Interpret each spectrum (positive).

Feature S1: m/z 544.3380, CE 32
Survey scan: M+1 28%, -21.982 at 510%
(53.9153 2.4)
(53.9202 2.2)
(80.9478 4.8)
(86.0966 14.0) <C5H12N+>
(104.1070 100.0) <C5H14NO+>
(109.1010 2.0) <C8H13+>
(146.9816 20.2) <C2H5NaO4P+>
(234.9970 3.5)
(242.9954 2.1)
(302.7847 3.1)
(339.2858 9.2)
(481.2356 4.8)
(485.2637 75.0) <C23H43NaO7P+>
(544.3362 29.1) <C26H52NNaO7P+ (precursor)>
Identity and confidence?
[M+Na]+ of LPC 18:1, C26H52NO7P; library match, given at the level the spectrum supports. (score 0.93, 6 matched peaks). Observed at 15.9 min.

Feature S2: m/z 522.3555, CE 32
(86.0964 12.5) <C5H12N+>
(104.1070 13.6) <C5H14NO+>
(124.9999 6.8) <C2H6O4P+>
(184.0735 100.0) <C5H15NO4P+>
(478.3296 4.8) <C24H49NO6P+>
(522.3544 2.9) <C26H53NO7P+ (precursor)>
Identity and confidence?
Composition C26H53NO7P+; not identified further. Confidence 1.00. Observed at 15.7 min.

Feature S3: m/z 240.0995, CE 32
(57.0701 2.8) <C4H9+>
(58.0734 1.3)
(58.9657 1.0)
(67.0540 1.3)
(71.0856 2.1) <C5H11+>
(72.0885 1.5)
(81.0702 1.3)
(86.0965 28.9) <C5H12N+>
(95.0856 2.0) <C7H11+>
(96.0889 1.4)
(99.0803 2.2) <C6H11O+>
(104.1068 1.6) <C5H14NO+>
(105.0333 2.4) <C7H5O+>
(125.0000 41.1) <C2H6O4P+>
(127.1048 1.1)
(181.0262 30.0) <C5H10O5P+>
(184.0753 1.6)
(211.9871 1.7)
(226.0445 1.8)
(240.0990 100.0) <C8H19NO5P+ (precursor)>
Annotation?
Composition C8H19NO5P+; not identified further. May be an in-source fragment. Confidence 1.00. Observed at 15.7 min.

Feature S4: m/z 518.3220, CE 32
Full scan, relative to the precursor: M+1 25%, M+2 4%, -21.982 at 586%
(51.0247 2.8)
(86.0965 17.0) <C5H12N+>
(104.1071 100.0) <C5H14NO+>
(146.9819 17.7) <C2H5NaO4P+>
(313.2714 9.6)
(459.2489 72.3) <C21H41NaO7P+>
(475.2250 2.4)
(518.3207 29.7) <C24H50NNaO7P+ (precursor)>
What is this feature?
LPC 16:0, C24H50NO7P, [M+Na]+ (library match). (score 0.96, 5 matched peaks). Observed at 15.7 min.

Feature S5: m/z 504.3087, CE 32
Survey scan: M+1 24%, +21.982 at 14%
(62.0605 23.5) <C2H8NO+>
(67.0546 10.1) <C5H7+>
(69.0704 4.9) <C5H9+>
(79.0549 5.0) <C6H7+>
(80.9479 8.8)
(81.0704 16.6) <C6H9+>
(82.9453 6.7)
(91.0542 4.7) <C7H7+>
(93.0700 9.5) <C7H9+>
(95.0861 11.8) <C7H11+>
(98.9848 8.6) <H4O4P+>
(107.0861 5.2) <C8H11+>
(109.1014 7.4) <C8H13+>
(119.0854 5.8) <C9H11+>
(121.1021 9.0) <C9H13+>
(129.0530 6.1)
(159.1155 6.0)
(216.0609 6.6)
(271.2423 6.2) <C20H31+>
(289.2532 9.1) <C20H33O+>
(332.2961 14.2) <C22H38NO+>
(363.2887 100.0) <C23H39O3+>
Best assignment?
[M+H]+ of LPE 20:3, C25H46NO7P (rule-based lipid annotation). Observed at 15.8 min.

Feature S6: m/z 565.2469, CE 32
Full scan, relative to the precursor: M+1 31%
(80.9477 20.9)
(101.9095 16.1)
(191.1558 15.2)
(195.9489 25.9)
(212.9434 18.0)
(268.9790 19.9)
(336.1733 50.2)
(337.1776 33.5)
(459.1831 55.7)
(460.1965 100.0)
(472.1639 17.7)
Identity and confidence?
Unassigned. Observed at 15.9 min.

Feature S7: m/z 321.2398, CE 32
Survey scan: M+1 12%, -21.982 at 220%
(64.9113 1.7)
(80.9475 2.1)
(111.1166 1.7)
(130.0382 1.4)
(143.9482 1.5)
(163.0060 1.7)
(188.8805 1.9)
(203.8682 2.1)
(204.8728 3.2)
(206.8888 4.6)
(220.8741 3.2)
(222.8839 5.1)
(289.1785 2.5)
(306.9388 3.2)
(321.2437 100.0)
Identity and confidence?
No confident match or formula. Observed at 15.8 min.

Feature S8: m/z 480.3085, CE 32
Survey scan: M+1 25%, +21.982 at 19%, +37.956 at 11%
(55.0546 3.5)
(57.0338 2.6)
(57.0702 3.2)
(67.0544 3.4)
(69.0701 6.8) <C5H9+>
(71.0857 2.0)
(81.0700 5.5) <C6H9+>
(83.0856 7.1) <C6H11+>
(93.0700 2.4)
(95.0856 7.0) <C7H11+>
(97.1013 5.1) <C7H13+>
(107.0858 2.3)
(109.1014 3.8)
(121.1014 5.0) <C9H13+>
(135.1169 4.3) <C10H15+>
(265.2519 2.1)
(308.2945 2.4)
(339.2892 100.0) <C21H39O3+>
What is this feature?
Lipid: LPE 18:1 (C23H46NO7P, [M+H]+). Observed at 15.7 min.

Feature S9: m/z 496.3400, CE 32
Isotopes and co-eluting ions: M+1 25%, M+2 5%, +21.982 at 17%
(60.0810 3.0)
(86.0965 15.1) <C5H12N+>
(104.1071 68.8) <C5H14NO+>
(124.9998 7.8) <C2H6O4P+>
(184.0735 100.0) <C5H15NO4P+>
(313.2710 2.9)
(478.3302 8.3) <C24H49NO6P+>
(496.3405 28.5) <C24H51NO7P+ (precursor)>
Best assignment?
Lipid: LPC 16:0 (C24H50NO7P, [M+H]+). Branching and the place of the chain on the backbone are not determined. Observed at 15.7 min.

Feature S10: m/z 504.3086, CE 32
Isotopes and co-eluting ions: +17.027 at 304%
(60.0810 4.7) <C3H10N+>
(86.0965 21.6) <C5H12N+>
(95.0855 4.8) <C7H11+>
(104.1071 95.3) <C5H14NO+>
(105.1100 10.3)
(124.9995 11.1) <C2H6O4P+>
(184.0735 100.0) <C5H15NO4P+>
(185.0764 8.9)
(213.9415 12.6)
(215.9601 19.9)
(216.9552 12.5)
(217.9517 13.0)
(228.9412 7.1)
(230.9369 4.3)
(271.9828 33.4)
(272.9838 20.4)
(273.9779 32.8)
(313.2705 7.7)
(363.2884 16.5) <C23H39O3+>
(478.3270 7.0)
(496.3373 21.7)
(497.3450 11.7)
What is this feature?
Ion formula probably C25H47NO7P+. Confidence 0.51. Observed at 15.7 min.

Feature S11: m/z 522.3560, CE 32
(80.9478 2.6)
(86.0968 7.2) <C5H12N+>
(104.1067 2.1)
(125.0005 4.7) <C2H6O4P+>
(152.0572 2.3)
(184.0734 100.0) <C5H15NO4P+>
(522.3528 8.1) <C26H53NO7P+ (precursor)>
What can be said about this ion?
lysophosphatidylcholine; LPC 18:1; C26H52NO7P; [M+H]+. Observed at 15.7 min.

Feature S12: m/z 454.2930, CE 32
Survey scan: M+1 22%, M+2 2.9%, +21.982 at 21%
(62.0601 13.9) <C2H8NO+>
(71.0857 9.5) <C5H11+>
(95.0861 4.8) <C7H11+>
(155.0103 7.7) <C3H8O5P+>
(282.2775 7.6)
(302.7943 6.7)
(313.2743 100.0) <C19H37O3+>
(393.2429 8.1)
What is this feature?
lysophosphatidylethanolamine; LPE 16:0; C21H44NO7P; [M+H]+. Observed at 15.7 min.

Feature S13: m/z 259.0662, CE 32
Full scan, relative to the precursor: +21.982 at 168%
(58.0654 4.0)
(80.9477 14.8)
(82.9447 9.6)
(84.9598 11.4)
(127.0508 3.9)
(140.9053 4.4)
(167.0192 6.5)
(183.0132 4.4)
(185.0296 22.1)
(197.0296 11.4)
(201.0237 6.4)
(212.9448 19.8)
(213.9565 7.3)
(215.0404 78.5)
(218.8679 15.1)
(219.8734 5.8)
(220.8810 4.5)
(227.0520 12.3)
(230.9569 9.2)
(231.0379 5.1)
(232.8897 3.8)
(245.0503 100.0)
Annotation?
Not annotated. Observed at 15.8 min.

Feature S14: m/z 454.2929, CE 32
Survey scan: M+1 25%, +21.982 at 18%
(57.0703 4.9) <C4H9+>
(62.0605 10.4) <C2H8NO+>
(71.0858 5.6) <C5H11+>
(80.9480 5.4)
(85.1011 2.9)
(95.0860 2.6)
(109.1000 2.1)
(155.0102 5.9) <C3H8O5P+>
(239.2329 2.2)
(282.2777 10.0)
(313.1904 4.7)
(313.2735 100.0) <C19H37O3+>
(330.6961 2.2)
(393.2346 5.7)
(436.2794 4.3)
Identity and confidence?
Fragments are those of a lysophosphatidylethanolamine. Mass fits LPE 16:0, C21H44NO7P, as [M+H]+. Observed at 15.8 min.

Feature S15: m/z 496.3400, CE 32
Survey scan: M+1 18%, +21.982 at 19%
(60.0809 3.5)
(86.0964 14.6) <C5H12N+>
(104.1070 66.4) <C5H14NO+>
(124.9999 7.5) <C2H6O4P+>
(184.0734 100.0) <C5H15NO4P+>
(313.2708 2.6)
(453.8919 3.9)
(478.3300 8.6) <C24H49NO6P+>
(496.3400 28.5) <C24H51NO7P+ (precursor)>
Identity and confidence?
Lipid: LPC 16:0 (C24H50NO7P, [M+H]+). Branching and the place of the chain on the backbone are not determined. Observed at 15.8 min.

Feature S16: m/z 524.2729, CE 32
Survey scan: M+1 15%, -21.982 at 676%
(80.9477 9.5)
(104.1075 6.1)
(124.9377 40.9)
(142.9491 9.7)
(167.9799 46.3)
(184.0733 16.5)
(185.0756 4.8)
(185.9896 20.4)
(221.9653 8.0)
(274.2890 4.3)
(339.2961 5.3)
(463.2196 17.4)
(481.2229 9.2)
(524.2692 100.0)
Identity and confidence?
Unassigned. Observed at 15.8 min.

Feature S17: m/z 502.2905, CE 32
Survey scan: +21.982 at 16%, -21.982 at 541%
(51.0248 3.5)
(51.0294 2.2)
(80.9480 4.4)
(83.0852 2.7)
(95.0853 3.7)
(104.1076 3.1)
(120.9665 11.4)
(135.1178 2.5)
(145.9983 4.2) <C2H6NNaO3P+>
(164.0094 3.2) <C2H8NNaO4P+>
(195.0046 10.5)
(252.1826 2.0)
(339.2918 20.3)
(379.2796 2.5)
(441.2370 21.9) <C21H39NaO6P+>
(443.2555 3.6)
(459.0987 3.9)
(459.2483 100.0) <C21H41NaO7P+>
(459.3592 2.7)
(502.2894 38.5) <C23H46NNaO7P+ (precursor)>
Which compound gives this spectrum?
[M+Na]+ of LPE 18:1, C23H46NO7P; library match, given at the level the spectrum supports. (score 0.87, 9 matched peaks). Observed at 15.9 min.

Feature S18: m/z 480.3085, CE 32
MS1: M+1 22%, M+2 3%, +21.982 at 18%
(62.0604 12.6) <C2H8NO+>
(69.0703 4.5) <C5H9+>
(81.0702 4.5) <C6H9+>
(83.0853 5.1) <C6H11+>
(95.0856 4.7) <C7H11+>
(97.1016 4.0)
(121.1022 3.9)
(155.0110 6.0) <C3H8O5P+>
(216.0629 3.9)
(265.2563 5.5)
(287.3204 3.5)
(302.8011 3.4)
(308.2936 8.4)
(339.2892 100.0) <C21H39O3+>
(462.2956 3.8)
Annotation?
Level 3: LPE 18:1 | C23H46NO7P | [M+H]+. Observed at 15.9 min.

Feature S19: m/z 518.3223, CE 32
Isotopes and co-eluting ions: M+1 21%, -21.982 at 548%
(51.0249 3.5)
(53.9045 2.8)
(57.0708 2.2)
(71.0858 2.8)
(80.9480 5.0)
(86.0967 15.9) <C5H12N+>
(95.0861 3.2) <C7H11+>
(104.1070 100.0) <C5H14NO+>
(113.9737 2.8)
(146.9820 17.0) <C2H5NaO4P+>
(313.2740 12.5) <C19H37O3+>
(385.1918 3.1)
(459.2487 80.1) <C21H41NaO7P+>
What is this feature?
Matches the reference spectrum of LPC 16:0: C24H50NO7P, ion [M+Na]+. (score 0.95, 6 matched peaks). Observed at 15.8 min.

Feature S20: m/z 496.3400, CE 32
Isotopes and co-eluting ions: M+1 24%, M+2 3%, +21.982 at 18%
(60.0810 4.1) <C3H10N+>
(86.0964 15.6) <C5H12N+>
(104.1070 70.3) <C5H14NO+>
(125.0000 8.4) <C2H6O4P+>
(184.0735 100.0) <C5H15NO4P+>
(313.2726 2.7)
(453.8915 2.2)
(478.3291 8.0) <C24H49NO6P+>
(496.3402 28.0) <C24H51NO7P+ (precursor)>
What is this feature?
lysophosphatidylcholine; LPC 16:0; C24H50NO7P; [M+H]+. Observed at 15.8 min.

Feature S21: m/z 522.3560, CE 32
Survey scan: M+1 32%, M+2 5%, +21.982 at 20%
(60.0810 3.8)
(86.0965 15.2) <C5H12N+>
(104.1070 69.6) <C5H14NO+>
(124.9999 8.8) <C2H6O4P+>
(184.0735 100.0) <C5H15NO4P+>
(504.3432 8.0)
(522.3555 26.8) <C26H53NO7P+ (precursor)>
Which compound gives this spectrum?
Lipid: LPC 18:1 (C26H52NO7P, [M+H]+). Observed at 15.9 min.

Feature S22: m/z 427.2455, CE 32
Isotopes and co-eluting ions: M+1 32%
(80.9479 7.7)
(167.1042 46.6) <C8H16NaO2+>
(189.0166 8.7) <C8H6NaO4+>
(301.1406 12.8) <C16H22NaO4+>
(315.1202 100.0) <C16H20NaO5+>
Which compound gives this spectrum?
Ion C24H36NaO5+, likely [M+Na]+ of C24H36O5; structure open. Confidence 0.96. Observed at 15.9 min.
Structure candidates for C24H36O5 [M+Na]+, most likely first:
  CCCCC(CC)COC(=O)c1ccccc1C(=O)OCC(CC)CCC(C)=O (in silico) 0.08
  2-O-octanoyl 1-O-octyl benzene-1,2-dicarboxylate, CCCCCCCCOC(=O)c1ccccc1C(=O)OC(=O)CCCCCCC 0.05
  something else 0.87

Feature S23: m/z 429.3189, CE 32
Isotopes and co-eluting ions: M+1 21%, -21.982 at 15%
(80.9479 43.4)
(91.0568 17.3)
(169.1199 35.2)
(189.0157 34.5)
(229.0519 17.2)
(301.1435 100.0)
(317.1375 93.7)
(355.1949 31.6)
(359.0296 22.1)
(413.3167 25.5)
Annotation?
Unassigned. Observed at 15.8 min.

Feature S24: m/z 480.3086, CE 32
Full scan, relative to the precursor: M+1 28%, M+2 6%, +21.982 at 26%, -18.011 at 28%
(55.0547 2.0)
(57.0702 2.8)
(69.0702 4.0)
(80.9479 3.3)
(81.0702 3.5)
(83.0857 7.1) <C6H11+>
(93.0700 3.0)
(95.0857 6.0) <C7H11+>
(97.1016 3.7)
(121.1008 4.8) <C9H13+>
(135.1174 3.1)
(274.9256 2.1)
(308.2960 2.4)
(339.2888 100.0) <C21H39O3+>
What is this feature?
Level 3: LPE 18:1 | C23H46NO7P | [M+H]+. Observed at 15.8 min.

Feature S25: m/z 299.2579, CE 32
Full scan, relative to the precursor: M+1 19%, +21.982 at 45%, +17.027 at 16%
(55.0545 2.3) <C4H7+>
(57.0338 7.5) <C3H5O+>
(57.0702 23.4) <C4H9+>
(67.0543 5.3) <C5H7+>
(69.0701 7.7) <C5H9+>
(71.0856 22.3) <C5H11+>
(81.0699 9.9) <C6H9+>
(83.0856 6.0) <C6H11+>
(85.1012 14.3) <C6H13+>
(95.0856 18.0) <C7H11+>
(97.1013 3.7) <C7H13+>
(109.1012 11.2) <C8H13+>
(111.1167 2.6) <C8H15+>
(123.1165 5.2) <C9H15+>
(199.8901 2.2)
(216.8911 3.1)
(225.2219 5.2) <C15H29O+>
(243.2328 8.2) <C15H31O2+>
(254.8619 2.4)
(255.8615 3.4)
(285.0236 2.2)
(299.2579 100.0) <C18H35O3+ (precursor)>
What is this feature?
Composition C18H35O3+; not identified further. Confidence 1.00. Observed at 15.7 min.

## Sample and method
Organism: Homo sapiens
Mass spectrometer: Thermo Q Exactive HF-X Orbitrap
Preparation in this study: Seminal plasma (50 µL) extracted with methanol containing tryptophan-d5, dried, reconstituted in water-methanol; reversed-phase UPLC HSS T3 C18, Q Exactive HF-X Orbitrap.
Material: seminal plasma
Birth outcome: Not-live birth
Clinical group: low semen quality
This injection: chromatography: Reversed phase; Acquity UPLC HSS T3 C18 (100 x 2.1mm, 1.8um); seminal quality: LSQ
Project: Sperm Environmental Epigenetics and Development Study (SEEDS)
